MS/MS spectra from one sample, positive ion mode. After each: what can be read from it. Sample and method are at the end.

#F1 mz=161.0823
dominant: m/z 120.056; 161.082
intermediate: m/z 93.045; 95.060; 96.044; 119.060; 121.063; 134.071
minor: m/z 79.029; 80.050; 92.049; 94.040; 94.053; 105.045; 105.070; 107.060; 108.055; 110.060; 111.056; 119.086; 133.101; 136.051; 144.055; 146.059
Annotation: The ion is C8H9N4+. Estimated probability 1.00. Elutes at 22 s.
Fragment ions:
161.082 C8H9N4+ precursor
134.071 C7H8N3+ loss of HCN
121.063 C6H7N3+•
120.056 C6H6N3+ loss of C2H3N
119.060 C7H7N2+ loss of CH2N2
108.055 C5H6N3+ loss of C3H3N
107.060 C6H7N2+ loss of C2H2N2
105.045 C6H5N2+ loss of C2H4N2
95.060 C5H7N2+ loss of C3H2N2
94.040 C4H4N3+ loss of C4H5N
93.045 C5H5N2+ loss of C3H4N2
92.049 C6H6N+ loss of C2H3N3
79.029 C4H3N2+ loss of C4H6N2

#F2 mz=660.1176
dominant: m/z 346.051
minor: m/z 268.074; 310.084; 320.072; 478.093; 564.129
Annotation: Unassigned. Elutes at 127 s.

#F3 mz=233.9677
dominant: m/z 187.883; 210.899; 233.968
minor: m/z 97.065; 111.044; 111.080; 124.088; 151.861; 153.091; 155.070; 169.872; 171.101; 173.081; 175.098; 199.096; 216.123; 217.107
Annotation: No annotation. Elutes at 146 s.

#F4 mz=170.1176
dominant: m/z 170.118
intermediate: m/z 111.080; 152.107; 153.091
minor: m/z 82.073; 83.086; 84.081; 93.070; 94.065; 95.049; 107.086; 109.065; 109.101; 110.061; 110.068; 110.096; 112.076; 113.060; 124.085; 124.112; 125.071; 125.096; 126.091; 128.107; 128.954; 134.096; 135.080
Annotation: The ion is C9H16NO2+. Estimated probability 1.00. Elutes at 148 s.
Fragment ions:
170.118 C9H16NO2+ precursor
153.091 C9H13O2+ loss of NH3
152.107 C9H14NO+ loss of H2O
135.080 C9H11O+ loss of H2O + NH3
134.096 C9H12N+ loss of 2 H2O
128.107 C7H14NO+ loss of C2H2O
125.096 C8H13O+ loss of CH3NO
113.060 C6H9O2+ loss of C3H7N
112.076 C6H10NO+ loss of C3H6O
111.080 C7H11O+ loss of C2H5NO
110.096 C7H12N+ loss of C2H4O2
107.086 C8H11+ loss of CH5NO2
95.049 C6H7O+ loss of C3H9NO
93.070 C7H9+ loss of C2H7NO2

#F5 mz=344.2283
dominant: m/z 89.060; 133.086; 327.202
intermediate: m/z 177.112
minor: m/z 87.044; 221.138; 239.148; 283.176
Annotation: Best structure, with high confidence: heptaethylene glycol, OCCOCCOCCOCCOCCOCCOCCO (C14H30O8, [M+NH4]+). Likely class: Organooxygen compounds. Estimated probability 0.96. Elutes at 151 s.
Fragment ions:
327.202 C14H31O8+ loss of NH3
239.148 C10H23O6+ from *OCCOCCOCCOCCOCCO
177.112 C8H17O4+ from *CCOCCOCCOCCO
133.086 C6H13O3+ from *CCOCCOCCO
89.060 C4H9O2+ from *CCOCCO
Structure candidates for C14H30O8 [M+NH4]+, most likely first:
96% heptaethylene glycol, OCCOCCOCCOCCOCCOCCOCCO
4% none of these

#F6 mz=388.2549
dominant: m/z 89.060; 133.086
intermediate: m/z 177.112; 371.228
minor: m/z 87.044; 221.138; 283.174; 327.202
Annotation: Best structure, with high confidence: Octaethylene glycol, OCCOCCOCCOCCOCCOCCOCCOCCO (C16H34O9, [M+NH4]+). Likely class: Organooxygen compounds. Estimated probability 0.92. Elutes at 158 s.
Fragment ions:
371.228 C16H35O9+ loss of NH3
177.112 C8H17O4+ from *CCOCCOCCOCCO
133.086 C6H13O3+ from *CCOCCOCCO
89.060 C4H9O2+ from *CCOCCO
87.044 C4H7O2+
Structure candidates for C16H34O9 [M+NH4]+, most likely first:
92% Octaethylene glycol, OCCOCCOCCOCCOCCOCCOCCOCCO
8% none of these

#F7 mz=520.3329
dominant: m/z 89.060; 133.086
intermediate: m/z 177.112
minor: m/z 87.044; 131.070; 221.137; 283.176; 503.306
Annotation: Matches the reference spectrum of undecaethylene glycol. Formula C22H46O12, ion [M+NH4]+, structure OCCOCCOCCOCCOCCOCCOCCOCCOCCOCCOCCO. Compound class: Organic oxygen compounds > Organooxygen compounds. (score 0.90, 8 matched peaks). Elutes at 178 s.
Fragment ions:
503.306 C22H47O12+ loss of NH3
177.112 C8H17O4+ from *CCOCCOCCOCCO
133.086 C6H13O3+ from *CCOCCOCCO
131.070 C6H11O3+
89.060 C4H9O2+ from *CCOCCO
87.044 C4H7O2+

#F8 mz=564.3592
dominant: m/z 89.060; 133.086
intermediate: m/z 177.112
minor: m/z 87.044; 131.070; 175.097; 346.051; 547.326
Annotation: dodecaethylene glycol, C24H50O13, [M+NH4]+, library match (level 2). SMILES OCCOCCOCCOCCOCCOCCOCCOCCOCCOCCOCCOCCO. Compound class: Organooxygen compounds. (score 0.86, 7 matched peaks). Elutes at 182 s.
Fragment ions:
177.112 C8H17O4+ from *CCOCCOCCOCCO
175.097 C8H15O4+
133.086 C6H13O3+ from *CCOCCOCCO
131.070 C6H11O3+
89.060 C4H9O2+ from *CCOCCO
87.044 C4H7O2+

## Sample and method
Mass spectrometer: Q Exactive
Run type: blank
Method: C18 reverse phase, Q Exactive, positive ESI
Title: Lab ETNP 2017 and 2018
